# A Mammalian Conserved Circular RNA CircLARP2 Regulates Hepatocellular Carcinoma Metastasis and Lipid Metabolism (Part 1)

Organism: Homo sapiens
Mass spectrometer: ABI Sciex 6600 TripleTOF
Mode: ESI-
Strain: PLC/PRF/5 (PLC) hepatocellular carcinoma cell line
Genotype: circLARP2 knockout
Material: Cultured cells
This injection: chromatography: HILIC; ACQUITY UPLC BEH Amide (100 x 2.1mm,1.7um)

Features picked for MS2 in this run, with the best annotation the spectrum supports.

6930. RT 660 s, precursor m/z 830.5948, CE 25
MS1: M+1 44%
Very strong, above 50% of base peak: 281.2496 [C18H33O2-]
Strong, 20-50%: 770.5738 [C43H81NO8P- (C2H4O2 lost)] 307.2653 [C20H35O2-] 279.2343 [C18H31O2-] 255.2337 [C16H31O2-]
Medium, 5-20%: 283.2659 [C18H35O2-]
Weak, below 5%: 506.3263 [C25H49NO7P-] 253.2183
Interpretation: Level 3: PC 18:1_18:1 | C44H84NO8P | [M+HCOO]-.

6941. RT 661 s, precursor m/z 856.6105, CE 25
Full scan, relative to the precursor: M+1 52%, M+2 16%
Very strong, above 50% of base peak: 281.2495 [C18H33O2-] 307.2653 [C20H35O2-]
Strong, 20-50%: 796.5890 [C45H83NO8P- (C2H4O2 lost)]
Medium, 5-20%: 279.2340 [C18H31O2-] 305.2502 [C20H33O2-] 309.2810 [C20H37O2-]
Weak, below 5%: 168.0427 255.2340 532.3430 112.9848
Interpretation: PC 18:1_20:2, C46H86NO8P, [M+HCOO]-; phosphatidylcholine by its class-specific fragments. Double-bond positions are not determined.

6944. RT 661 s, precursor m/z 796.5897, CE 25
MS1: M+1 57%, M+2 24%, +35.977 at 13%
Very strong, above 50% of base peak: 281.2495 [C18H33O2-] 307.2653 [C20H35O2-]
Strong, 20-50%: 796.5891 [C45H83NO8P- precursor]
Medium, 5-20%: 279.2336 [C18H31O2-] 305.2497 [C20H33O2-] 309.2805 [C20H37O2-] 168.0429 [C4H11NO4P-]
Weak, below 5%: 283.2656 [C18H35O2-] 532.3430 255.2339
Interpretation: Likely formula C45H84NO8P ([M-H]-, ion C45H83NO8P-). Class: Glycerophospholipids.

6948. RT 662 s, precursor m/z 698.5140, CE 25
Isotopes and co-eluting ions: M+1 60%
Very strong, above 50% of base peak: 279.2339 [C18H31O2-]
Medium, 5-20%: 698.5184 [C39H73NO7P- precursor] 253.2180 [C16H29O2-] 436.2840 [C21H43NO6P-] 251.2025 [C16H27O2-]
Weak, below 5%: 281.2495 [C18H33O2-] 362.0690
Interpretation: Likely formula C39H74NO7P ([M-H]-, ion C39H73NO7P-). Class: Glycerophospholipids.

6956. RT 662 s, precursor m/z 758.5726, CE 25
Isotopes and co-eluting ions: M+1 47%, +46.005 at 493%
Very strong, above 50% of base peak: 255.2338 [C16H31O2-] 281.2496 [C18H33O2-] 295.2653 [C19H35O2-]
Strong, 20-50%: 269.2497 [C17H33O2-] 758.5735 [C42H81NO8P- precursor]
Medium, 5-20%: 241.2179 [C15H29O2-] 309.2809 [C20H37O2-] 168.0428 [C4H11NO4P-]
Weak, below 5%: 224.0702 494.3275
Interpretation: Ion formula C42H81NO8P-; adduct and structure open. Class: Glycerophospholipids.

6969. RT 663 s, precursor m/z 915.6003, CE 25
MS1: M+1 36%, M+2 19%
Very strong, above 50% of base peak: 915.6002 [C49H88O13P- precursor]
Strong, 20-50%: 333.2809 [C22H37O2-] 241.0126 [C6H10O8P-] 283.2650 [C18H35O2-]
Medium, 5-20%: 419.2584 [C21H40O6P-] 152.9951 581.3112 [C27H50O11P-] 223.0005 301.9496 297.0377
Interpretation: Level 3: PI 18:0_22:3 | C49H89O13P | [M-H]-.

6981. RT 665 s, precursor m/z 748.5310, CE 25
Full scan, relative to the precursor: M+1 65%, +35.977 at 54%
Very strong, above 50% of base peak: 329.2496 [C22H33O2-]
Strong, 20-50%: 748.5281 [C43H75NO7P- precursor] 303.2353 285.2609 301.2189 [C20H29O2-] 688.5422
Medium, 5-20%: 436.2886 301.9056 255.2335 [C16H31O2-] 403.9302
Interpretation: Likely formula C43H76NO7P ([M-H]-, ion C43H75NO7P-). Class: Glycerophospholipids.

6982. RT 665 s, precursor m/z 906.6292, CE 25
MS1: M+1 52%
Very strong, above 50% of base peak: 846.6044 [C49H85NO8P- (C2H4O2 lost)] 329.2483 355.2658 [C24H35O2-] 309.2807 [C20H37O2-] 283.2657 [C18H35O2-]
Strong, 20-50%: 906.6211 [C51H89NO10P- precursor] 112.9850 285.2591 [C21H33-] 168.0426 [C8H8O4-•]
Medium, 5-20%: 534.3484 [C31H51O5P-•]
Interpretation: PC 42:6, C50H88NO8P, [M+HCOO]-; phosphatidylcholine by its class-specific fragments. Only the total of carbons and double bonds is known.

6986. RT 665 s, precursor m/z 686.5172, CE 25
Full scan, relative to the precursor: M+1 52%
Very strong, above 50% of base peak: 267.2339 [C17H31O2-] 253.2180 [C16H29O2-]
Strong, 20-50%: 686.5187 [C38H73NO7P- precursor]
Medium, 5-20%: 281.2502 [C18H33O2-] 436.2858 [C21H43NO6P-]
Weak, below 5%: 450.3012 255.2332
Interpretation: Likely formula C38H74NO7P ([M-H]-, ion C38H73NO7P-). Class: Glycerophospholipids.

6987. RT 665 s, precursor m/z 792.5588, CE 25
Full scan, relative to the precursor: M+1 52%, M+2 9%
Very strong, above 50% of base peak: 329.2498 [C22H33O2-] 255.2337 [C16H31O2-] 303.2339 [C20H31O2-] 283.2650 [C18H35O2-]
Strong, 20-50%: 732.5631 792.5582 [C45H79NO8P- precursor] 269.2497 [C17H33O2-] 241.2176 [C15H29O2-] 309.2812 [C20H37O2-]
Medium, 5-20%: 282.2521
Interpretation: [M-H]- of PE 40:5, C45H80NO8P (rule-based lipid annotation).

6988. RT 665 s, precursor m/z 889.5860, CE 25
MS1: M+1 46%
Very strong, above 50% of base peak: 889.5853 [C47H86O13P- precursor]
Strong, 20-50%: 307.2653 [C20H35O2-] 241.0119 [C6H10O8P-] 283.2646 [C18H35O2-]
Medium, 5-20%: 419.2595 [C28H35O3-] 581.3166 152.9946 78.9581 694.4814 297.0407 [C16H9O6-]
Interpretation: PI 18:0_20:2, C47H87O13P, [M-H]-; phosphatidylinositol by its class-specific fragments. Chain lengths come from the fragments; sn-positions and double-bond positions are open.

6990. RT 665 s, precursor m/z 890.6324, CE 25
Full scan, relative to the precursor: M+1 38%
Very strong, above 50% of base peak: 357.2817 [C24H37O2-]
Strong, 20-50%: 830.6071 [C49H85NO7P- (C2H4O2 lost)] 307.2656 [C20H35O2-] 327.2352 241.0121 [C6H10O8P-]
Medium, 5-20%: 329.2505 [C22H33O2-] 308.2704 152.9952 284.2688 419.2595 [C28H35O3-]
Interpretation: [M+HCOO]- of PC O-42:7, C50H88NO7P.

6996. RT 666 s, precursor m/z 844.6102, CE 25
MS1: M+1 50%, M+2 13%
Very strong, above 50% of base peak: 281.2496 [C18H33O2-] 295.2653 [C19H35O2-]
Strong, 20-50%: 784.5893 [C44H83NO8P- (C2H4O2 lost)]
Medium, 5-20%: 267.2339 [C17H31O2-] 309.2807 [C20H37O2-]
Weak, below 5%: 520.3418 [C26H51NO7P-]
Interpretation: Lipid: PC 18:1_19:1 (C45H86NO8P, [M+HCOO]-). Double-bond positions are not determined.

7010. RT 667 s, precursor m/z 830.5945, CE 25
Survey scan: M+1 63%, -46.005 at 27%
Very strong, above 50% of base peak: 281.2496 [C18H33O2-]
Strong, 20-50%: 770.5735 [C43H81NO8P- (C2H4O2 lost)]
Medium, 5-20%: 279.2340 [C18H31O2-] 307.2658 [C20H35O2-] 255.2338 [C16H31O2-] 283.2657 [C18H35O2-]
Weak, below 5%: 506.3283 [C25H49NO7P-]
Interpretation: Head-group and chain ions give phosphatidylcholine: PC 18:1_18:1, C44H84NO8P, [M+HCOO]-.

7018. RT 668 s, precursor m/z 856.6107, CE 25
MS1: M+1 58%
Very strong, above 50% of base peak: 305.2497 [C20H33O2-] 796.5891 [C45H83NO8P- (C2H4O2 lost)]
Strong, 20-50%: 281.2496 [C18H33O2-] 283.2654 [C18H35O2-] 307.2655 [C20H35O2-]
Medium, 5-20%: 255.2339 [C16H31O2-] 333.2812 [C22H37O2-] 112.9850 168.0429 [C4H11NO4P-] 508.3432 [C25H51NO7P-]
Interpretation: phosphatidylcholine; PC 38:3; C46H86NO8P; [M+HCOO]-. Only the total of carbons and double bonds is known.

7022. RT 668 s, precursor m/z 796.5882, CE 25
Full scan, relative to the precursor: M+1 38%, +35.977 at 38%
Very strong, above 50% of base peak: 305.2497 [C20H33O2-]
Strong, 20-50%: 281.2496 [C18H33O2-] 283.2654 [C18H35O2-] 307.2652 [C20H35O2-] 796.5880 [C45H83NO8P- precursor]
Medium, 5-20%: 333.2815 [C22H37O2-] 255.2338 [C16H31O2-] 279.2340 [C18H31O2-] 168.0432 [C4H11NO4P-]
Weak, below 5%: 508.3432 [C25H51NO7P-]
Interpretation: Ion formula C45H83NO8P-; adduct and structure open. Class: Glycerophospholipids.

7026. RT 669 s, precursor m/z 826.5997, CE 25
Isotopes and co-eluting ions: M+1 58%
Very strong, above 50% of base peak: 319.2653 [C21H35O2-] 305.2501 [C20H33O2-] 766.5735
Medium, 5-20%: 293.2493 [C19H33O2-] 301.9019 478.3329 [C24H49NO6P-] 351.1391 464.3221 283.2676 216.0776
Interpretation: Likely formula C45H84NO7P ([M+HCOO]-, ion C46H85NO9P-). Class: Glycerophospholipids.

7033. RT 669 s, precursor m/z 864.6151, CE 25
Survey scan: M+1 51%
Very strong, above 50% of base peak: 329.2500 [C22H33O2-]
Strong, 20-50%: 804.5945 [C47H83NO7P- (C2H4O2 lost)]
Medium, 5-20%: 492.3481 [C25H51NO6P-] 303.2345 [C20H31O2-] 285.2595 [C21H33-] 327.2352
Weak, below 5%: 474.3380
Interpretation: Likely formula C48H86NO7P ([M+HCOO]-, ion C49H87NO9P-). Class: Glycerophospholipids.

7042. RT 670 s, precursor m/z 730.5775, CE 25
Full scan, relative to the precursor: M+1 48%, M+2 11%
Very strong, above 50% of base peak: 255.2338 [C16H31O2-]
Strong, 20-50%: 730.5783 [C41H81NO7P- precursor]
Medium, 5-20%: 281.2496 [C18H33O2-] 492.3483 [C25H51NO6P-]
Weak, below 5%: 269.2498
Interpretation: Ion formula C41H81NO7P-; adduct and structure open. Class: Glycerophospholipids.

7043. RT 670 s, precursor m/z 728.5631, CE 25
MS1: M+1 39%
Very strong, above 50% of base peak: 281.2495 [C18H33O2-]
Medium, 5-20%: 728.5630 [C41H79NO7P- precursor] 255.2337 [C16H31O2-] 464.3166 [C23H47NO6P-] 253.2181 [C16H29O2-]
Weak, below 5%: 446.3064
Interpretation: Ion formula C41H79NO7P-; adduct and structure open. Class: Glycerophospholipids.

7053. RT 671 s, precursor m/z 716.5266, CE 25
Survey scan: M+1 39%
Very strong, above 50% of base peak: 281.2496 [C18H33O2-] 253.2181 [C16H29O2-]
Strong, 20-50%: 255.2337 [C16H31O2-] 716.5276 [C39H75NO8P- precursor]
Medium, 5-20%: 283.2653 [C18H35O2-]
Weak, below 5%: 452.2809 [C21H43NO7P-] 140.0113
Interpretation: Lipid: PE 34:1 (C39H76NO8P, [M-H]-).

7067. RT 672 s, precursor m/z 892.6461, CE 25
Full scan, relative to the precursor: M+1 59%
Very strong, above 50% of base peak: 357.2814 [C24H37O2-]
Strong, 20-50%: 832.6243 [C49H87NO7P- (C2H4O2 lost)]
Medium, 5-20%: 492.3495 301.9008
Weak, below 5%: 230.9093
Interpretation: Likely formula C50H90NO7P ([M+HCOO]-, ion C51H91NO9P-). Class: Glycerophospholipids.

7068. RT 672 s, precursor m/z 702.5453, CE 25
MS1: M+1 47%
Very strong, above 50% of base peak: 255.2337 [C16H31O2-]
Medium, 5-20%: 702.5486 [C39H77NO7P- precursor]
Weak, below 5%: 464.3149 [C23H47NO6P-] 253.2189 [C16H29O2-]
Interpretation: Likely formula C39H78NO7P ([M-H]-, ion C39H77NO7P-). Class: Glycerophospholipids.

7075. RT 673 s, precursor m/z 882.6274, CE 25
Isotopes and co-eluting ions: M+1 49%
Very strong, above 50% of base peak: 281.2497 [C18H33O2-] 822.6058 [C47H85NO8P- (C2H4O2 lost)] 333.2814 [C22H37O2-] 305.2498 [C20H33O2-]
Strong, 20-50%: 255.2338 [C16H31O2-] 359.2972 [C24H39O2-] 112.9848 309.2809 [C20H37O2-]
Medium, 5-20%: 307.2647 [C20H35O2-] 279.2343 [C18H31O2-]
Interpretation: [M+HCOO]- of PC 40:4, C48H88NO8P (rule-based lipid annotation). Only the total of carbons and double bonds is known.

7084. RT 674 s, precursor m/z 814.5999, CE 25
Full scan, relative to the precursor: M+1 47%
Very strong, above 50% of base peak: 281.2497 [C18H33O2-]
Strong, 20-50%: 754.5787 [C43H81NO7P- (C2H4O2 lost)]
Medium, 5-20%: 307.2654 [C20H35O2-] 490.3328 [C25H49NO6P-]
Interpretation: Likely formula C44H84NO7P ([M+HCOO]-, ion C45H85NO9P-). Class: Glycerophospholipids.

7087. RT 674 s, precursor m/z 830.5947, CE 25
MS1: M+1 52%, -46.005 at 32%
Very strong, above 50% of base peak: 281.2496 [C18H33O2-]
Strong, 20-50%: 770.5745 [C43H81NO8P- (C2H4O2 lost)] 279.2341 [C18H31O2-]
Medium, 5-20%: 283.2655 [C18H35O2-] 307.2659 [C20H35O2-]
Weak, below 5%: 255.2342 [C16H31O2-] 168.0428
Interpretation: phosphatidylcholine; PC 18:1_18:1; C44H84NO8P; [M+HCOO]-. Chain lengths come from the fragments; sn-positions and double-bond positions are open.

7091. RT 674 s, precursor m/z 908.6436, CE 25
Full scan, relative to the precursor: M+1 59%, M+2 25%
Very strong, above 50% of base peak: 281.2496 [C18H33O2-]
Strong, 20-50%: 359.2968 [C24H39O2-] 848.6234
Medium, 5-20%: 301.9007 281.2821 331.2672
Weak, below 5%: 279.2361 556.3148 168.0418 361.3176
Interpretation: Head-group and chain ions give phosphatidylcholine: PC 18:1_24:4, C50H90NO8P, [M+HCOO]-.

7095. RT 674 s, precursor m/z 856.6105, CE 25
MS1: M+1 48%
Very strong, above 50% of base peak: 305.2495 [C20H33O2-] 796.5892 [C45H83NO8P- (C2H4O2 lost)]
Strong, 20-50%: 283.2652 [C18H35O2-] 281.2497 [C18H33O2-] 307.2652 [C20H35O2-]
Medium, 5-20%: 279.2340 [C18H31O2-] 333.2816 [C22H37O2-] 255.2336 [C16H31O2-] 508.3426 [C25H51NO7P-] 112.9851
Interpretation: Fragments are those of a phosphatidylcholine. Mass fits PC 38:3, C46H86NO8P, as [M+HCOO]-.

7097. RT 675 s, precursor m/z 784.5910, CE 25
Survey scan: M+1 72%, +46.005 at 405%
Very strong, above 50% of base peak: 281.2495 [C18H33O2-] 295.2652 [C19H35O2-]
Medium, 5-20%: 784.5892 [C44H83NO8P- precursor] 267.2339 [C17H31O2-] 255.2337 [C16H31O2-]
Weak, below 5%: 321.2810 [C21H37O2-] 520.3425 309.2810 168.0429
Interpretation: Likely formula C44H84NO8P ([M-H]-, ion C44H83NO8P-). Class: Glycerophospholipids.

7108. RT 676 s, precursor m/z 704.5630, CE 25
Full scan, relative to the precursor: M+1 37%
Very strong, above 50% of base peak: 255.2337 [C16H31O2-]
Medium, 5-20%: 704.5627 [C39H79NO7P- precursor] 466.3322 [C23H49NO6P-]
Weak, below 5%: 227.2019 [C14H27O2-]
Interpretation: Ion formula C39H79NO7P-; adduct and structure open. Class: Glycerophospholipids.

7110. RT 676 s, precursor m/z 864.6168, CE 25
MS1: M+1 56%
Very strong, above 50% of base peak: 329.2503 [C22H33O2-] 804.5919 [C47H83NO7P- (C2H4O2 lost)]
Medium, 5-20%: 327.2347 [C22H31O2-] 357.2823 492.3467 [C25H51NO6P-] 303.2340 [C20H31O2-] 285.2596 [C21H33-] 331.2661 [C22H35O2-] 283.2437 [C21H31-]
Weak, below 5%: 112.0531
Interpretation: Likely formula C48H86NO7P ([M+HCOO]-, ion C49H87NO9P-). Class: Glycerophospholipids.

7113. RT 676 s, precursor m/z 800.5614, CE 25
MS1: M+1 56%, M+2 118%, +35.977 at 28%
Very strong, above 50% of base peak: 327.2342 [C22H31O2-] 281.2491 [C18H33O2-] 283.2443 [C21H31-]
Strong, 20-50%: 490.3300 800.5660 [C47H79NO7P- precursor] 740.5670
Medium, 5-20%: 472.3197 229.1982 702.3914 76.9227
Interpretation: Likely formula C47H80NO7P ([M-H]-, ion C47H79NO7P-). Class: Glycerophospholipids.

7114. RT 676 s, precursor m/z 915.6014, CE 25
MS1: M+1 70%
Very strong, above 50% of base peak: 915.6022 [C49H88O13P- precursor]
Strong, 20-50%: 305.2496 [C20H33O2-] 241.0126 [C6H10O8P-] 311.2971 [C20H39O2-]
Medium, 5-20%: 447.2874 152.9957 [C3H6O5P-] 609.3408 223.0010
Weak, below 5%: 259.0256 [C13H7O6-] 119.1450
Interpretation: Level 3: PI 20:0_20:3 | C49H89O13P | [M-H]-.

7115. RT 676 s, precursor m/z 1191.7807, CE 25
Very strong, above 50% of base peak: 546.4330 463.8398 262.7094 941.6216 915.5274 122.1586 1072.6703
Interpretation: No annotation.

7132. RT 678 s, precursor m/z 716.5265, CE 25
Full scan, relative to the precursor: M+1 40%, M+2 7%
Very strong, above 50% of base peak: 281.2495 [C18H33O2-]
Strong, 20-50%: 255.2337 [C16H31O2-] 253.2179 [C16H29O2-] 269.2495 [C17H33O2-] 716.5320 [C39H75NO8P- precursor]
Medium, 5-20%: 283.2658 [C18H35O2-]
Weak, below 5%: 452.2820 140.0117
Interpretation: Level 3: PE 16:0_18:1 | C39H76NO8P | [M-H]-. Double-bond positions are not determined.

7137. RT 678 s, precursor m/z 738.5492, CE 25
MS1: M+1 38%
Very strong, above 50% of base peak: 305.2497 [C20H33O2-]
Strong, 20-50%: 293.2499 [C19H33O2-] 319.2654 [C21H35O2-] 738.5453 [C42H77NO7P- precursor]
Medium, 5-20%: 279.2344 [C18H31O2-] 450.3050 303.2319 462.3011 [C23H45NO6P-] 281.2512
Weak, below 5%: 720.1490
Interpretation: Likely formula C42H78NO7P ([M-H]-, ion C42H77NO7P-). Class: Glycerophospholipids.

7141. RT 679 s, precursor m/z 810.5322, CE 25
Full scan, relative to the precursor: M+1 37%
Very strong, above 50% of base peak: 281.2488 [C18H33O2-] 279.2341 [C18H31O2-] 307.2651 [C20H35O2-]
Strong, 20-50%: 742.5413 321.2798 283.2654 [C18H35O2-]
Medium, 5-20%: 295.2659 [C19H35O2-] 293.2495 [C19H33O2-] 281.2761 309.2809 [C20H37O2-]
Interpretation: Likely formula C43H76NO8P ([M+HCOO]-, ion C44H77NO10P-). Class: Glycerophospholipids.

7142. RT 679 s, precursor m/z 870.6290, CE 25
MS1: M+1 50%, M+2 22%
Very strong, above 50% of base peak: 281.2497 [C18H33O2-] 810.6046 [C46H85NO8P- (C2H4O2 lost)] 321.2814 [C21H37O2-] 307.2650 [C20H35O2-]
Strong, 20-50%: 293.2506 295.2647 [C19H35O2-]
Medium, 5-20%: 357.2822 267.2346 [C17H31O2-] 279.2341 [C18H31O2-] 301.9546
Interpretation: Lipid: PC 39:3 (C47H88NO8P, [M+HCOO]-). Only the total of carbons and double bonds is known.
